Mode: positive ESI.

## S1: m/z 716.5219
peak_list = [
    (576.5059, 42),
    (575.5030, 100, "C37H67O4+"),
    (265.2525, 9, "C18H33O+"),
    (237.2221, 4, "C16H29O+"),
    (149.1319, 4),
    (135.1170, 8, "C10H15+"),
    (123.1170, 5, "C9H15+"),
    (121.1014, 5, "C9H13+"),
    (111.1170, 5, "C8H15+"),
    (109.1014, 9, "C8H13+"),
    (97.1017, 14, "C7H13+"),
    (95.0861, 16, "C7H11+"),
    (83.0860, 8, "C6H11+"),
    (81.0704, 11, "C6H9+")
]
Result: PE 34:2, C39H74NO8P, [M+H]+; phosphatidylethanolamine by its class-specific fragments. Observed at 18.4 min.

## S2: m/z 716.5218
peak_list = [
    (576.5046, 33),
    (575.5026, 100, "C37H67O4+"),
    (546.2023, 3),
    (265.2516, 4),
    (237.2214, 5, "C16H29O+"),
    (177.8917, 3),
    (135.1169, 5, "C10H15+"),
    (111.1165, 4),
    (95.0857, 6, "C7H11+"),
    (92.0993, 4),
    (83.0861, 4),
    (81.0704, 13, "C6H9+"),
    (69.8784, 3),
    (69.0706, 5, "C5H9+")
]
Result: PE 34:2, C39H74NO8P, [M+H]+; phosphatidylethanolamine by its class-specific fragments. Observed at 18.7 min.

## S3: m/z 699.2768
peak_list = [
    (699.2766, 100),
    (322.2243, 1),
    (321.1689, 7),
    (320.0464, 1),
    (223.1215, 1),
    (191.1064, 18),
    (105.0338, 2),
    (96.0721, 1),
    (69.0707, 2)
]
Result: Unknown. Observed at 18.9 min.

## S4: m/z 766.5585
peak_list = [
    (744.5619, 5),
    (699.2740, 16),
    (578.5211, 35),
    (577.5182, 100, "C37H69O4+"),
    (508.2251, 4),
    (408.1996, 5, "C14H35NO10P+"),
    (352.4081, 5),
    (276.0504, 5),
    (266.2570, 5),
    (265.2525, 5, "C18H33O+"),
    (206.2352, 5),
    (64.0257, 4)
]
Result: Fragments are those of a phosphatidylglycerol (or its isomer BMP). Mass fits PG 34:1, C40H77O10P, as [M+NH4]+. Observed at 18.9 min.

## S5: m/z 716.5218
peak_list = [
    (576.5071, 40),
    (575.5011, 100),
    (411.6635, 7),
    (356.0821, 7),
    (95.0857, 9, "C7H11+"),
    (92.0990, 11),
    (81.0706, 9, "C6H9+"),
    (59.0366, 6)
]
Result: [M+H]+ of PE 34:2, C39H74NO8P (rule-based lipid annotation). Observed at 19.2 min.

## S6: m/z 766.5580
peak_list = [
    (578.5195, 30),
    (577.5182, 100, "C37H69O4+"),
    (121.8528, 5),
    (109.1010, 6, "C8H13+"),
    (100.0740, 5),
    (95.0860, 8, "C7H11+"),
    (81.0701, 10, "C6H9+")
]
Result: [M+NH4]+ of PG 34:1, C40H77O10P (rule-based lipid annotation). Observed at 19.4 min.

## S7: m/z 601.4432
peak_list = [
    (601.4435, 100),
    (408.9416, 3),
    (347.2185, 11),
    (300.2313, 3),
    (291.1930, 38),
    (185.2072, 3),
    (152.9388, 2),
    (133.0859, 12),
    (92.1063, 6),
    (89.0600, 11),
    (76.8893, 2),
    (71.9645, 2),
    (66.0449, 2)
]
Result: Not annotated. Observed at 19.4 min.

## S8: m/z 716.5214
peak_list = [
    (576.5053, 54),
    (575.5041, 100, "C37H67O4+"),
    (567.2592, 6),
    (343.2128, 6),
    (265.2523, 7, "C18H33O+"),
    (237.2213, 12, "C16H29O+"),
    (191.1057, 11),
    (129.0911, 7, "C7H13O2+"),
    (109.1009, 7, "C8H13+"),
    (95.0861, 10, "C7H11+"),
    (92.0994, 10),
    (83.0862, 5, "C6H11+"),
    (67.0551, 6, "C5H7+"),
    (57.0517, 4)
]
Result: PE 34:2, C39H74NO8P, [M+H]+; phosphatidylethanolamine by its class-specific fragments. Only the total of carbons and double bonds is known. Observed at 19.4 min.

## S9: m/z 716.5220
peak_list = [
    (680.8325, 5),
    (621.0215, 5),
    (576.5065, 29),
    (575.5011, 100),
    (237.2211, 6, "C16H29O+"),
    (109.1013, 7, "C8H13+"),
    (108.0760, 5),
    (95.0857, 10, "C7H11+"),
    (92.1071, 12),
    (83.0861, 6, "C6H11+"),
    (72.0696, 4),
    (69.0705, 5, "C5H9+")
]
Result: phosphatidylethanolamine; PE 34:2; C39H74NO8P; [M+H]+. Observed at 20.0 min.

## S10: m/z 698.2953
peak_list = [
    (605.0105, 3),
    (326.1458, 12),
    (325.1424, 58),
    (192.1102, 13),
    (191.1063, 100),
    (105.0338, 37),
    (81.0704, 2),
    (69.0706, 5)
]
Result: No confident match or formula. Observed at 20.2 min.

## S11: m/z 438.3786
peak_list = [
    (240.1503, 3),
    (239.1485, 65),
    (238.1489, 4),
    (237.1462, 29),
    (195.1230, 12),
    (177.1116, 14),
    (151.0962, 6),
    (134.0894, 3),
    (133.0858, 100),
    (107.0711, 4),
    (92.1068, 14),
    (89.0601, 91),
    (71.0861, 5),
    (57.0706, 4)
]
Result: Unassigned. Observed at 20.8 min.

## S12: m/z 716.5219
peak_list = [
    (628.9676, 8),
    (576.5073, 33),
    (575.5015, 100),
    (327.3870, 7),
    (296.3417, 6),
    (293.1210, 8),
    (109.1014, 7, "C8H13+"),
    (95.0860, 11, "C7H11+"),
    (54.9936, 5)
]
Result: phosphatidylethanolamine; PE 34:2; C39H74NO8P; [M+H]+. Observed at 20.9 min.

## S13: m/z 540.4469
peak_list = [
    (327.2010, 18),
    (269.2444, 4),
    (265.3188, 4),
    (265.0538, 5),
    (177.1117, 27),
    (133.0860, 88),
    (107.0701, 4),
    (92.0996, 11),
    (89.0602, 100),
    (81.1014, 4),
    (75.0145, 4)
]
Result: Not annotated. Observed at 22.0 min.

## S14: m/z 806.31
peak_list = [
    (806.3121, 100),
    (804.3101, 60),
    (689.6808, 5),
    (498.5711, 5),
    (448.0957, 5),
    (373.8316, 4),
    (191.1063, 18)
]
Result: No confident match or formula. Observed at 22.2 min.

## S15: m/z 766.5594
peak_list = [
    (719.2526, 6),
    (578.5204, 48),
    (577.5181, 100),
    (419.6500, 5),
    (300.7467, 5),
    (265.2540, 7, "C18H33O+"),
    (239.2532, 5),
    (201.9089, 5),
    (198.9750, 21),
    (123.1160, 5),
    (95.0861, 9, "C7H11+"),
    (92.1074, 12),
    (57.0707, 5, "C4H9+"),
    (55.9871, 5)
]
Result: Precursor ion composition C40H81NO10P+; no structure assigned. Observed at 23.0 min.

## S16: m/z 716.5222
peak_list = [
    (576.5056, 42),
    (575.5024, 100),
    (575.4124, 5),
    (265.2519, 9),
    (237.2211, 5, "C16H29O+"),
    (135.1171, 5, "C10H15+"),
    (123.1169, 4, "C9H15+"),
    (121.1011, 5, "C9H13+"),
    (111.1171, 5, "C8H15+"),
    (97.1015, 5, "C7H13+"),
    (95.0860, 13, "C7H11+"),
    (83.0859, 4, "C6H11+"),
    (81.0704, 10, "C6H9+"),
    (69.0705, 4, "C5H9+")
]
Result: Lipid: PE 34:2 (C39H74NO8P, [M+H]+). Observed at 23.1 min.

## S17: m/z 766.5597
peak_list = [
    (578.5218, 35),
    (577.5185, 100, "C37H69O4+"),
    (576.5093, 4),
    (313.2721, 6),
    (265.2527, 9, "C18H33O+"),
    (239.2362, 7),
    (198.9738, 10),
    (123.1169, 3),
    (97.1014, 4),
    (95.0860, 10, "C7H11+"),
    (85.1016, 3),
    (83.0860, 4),
    (81.0704, 4),
    (71.0860, 3)
]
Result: Lipid: PG 34:1 (C40H77O10P, [M+NH4]+). Observed at 23.2 min.

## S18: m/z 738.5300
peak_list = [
    (696.4617, 8),
    (695.4634, 9),
    (598.4854, 14),
    (597.4836, 31),
    (576.5049, 3),
    (575.5037, 15, "C37H67O4+"),
    (550.4912, 45),
    (549.4873, 100, "C35H65O4+"),
    (313.2729, 3),
    (311.2576, 3),
    (237.2207, 2),
    (164.0082, 35),
    (120.9662, 13)
]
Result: Lipid: PG 32:1 (C38H73O10P, [M+NH4]+). Observed at 23.2 min.

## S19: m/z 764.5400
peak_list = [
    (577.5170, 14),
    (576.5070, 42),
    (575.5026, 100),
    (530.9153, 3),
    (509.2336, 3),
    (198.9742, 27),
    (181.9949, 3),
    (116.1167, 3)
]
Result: phosphatidylglycerol (or its isomer BMP); PG 34:2; C40H75O10P; [M+NH4]+. Observed at 23.3 min.

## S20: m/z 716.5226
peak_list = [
    (576.5046, 40),
    (575.5026, 100),
    (265.2524, 11, "C18H33O+"),
    (237.2216, 8, "C16H29O+"),
    (135.1166, 9, "C10H15+"),
    (123.1169, 3),
    (121.1014, 6, "C9H13+"),
    (109.1015, 6, "C8H13+"),
    (97.1017, 9, "C7H13+"),
    (95.0860, 10, "C7H11+"),
    (83.0861, 10, "C6H11+"),
    (81.0704, 13, "C6H9+"),
    (69.0706, 6, "C5H9+"),
    (67.0548, 3)
]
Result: phosphatidylethanolamine; PE 34:2; C39H74NO8P; [M+H]+. Observed at 23.3 min.

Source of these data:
Source: Theonella swinhoei
MS platform: Q Exactive
Preparation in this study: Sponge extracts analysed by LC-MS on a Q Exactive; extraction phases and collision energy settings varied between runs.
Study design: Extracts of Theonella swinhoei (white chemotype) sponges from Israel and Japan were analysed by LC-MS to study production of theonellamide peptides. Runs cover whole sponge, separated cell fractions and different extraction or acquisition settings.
Dataset: Theonella swinhoei (white chemotype)
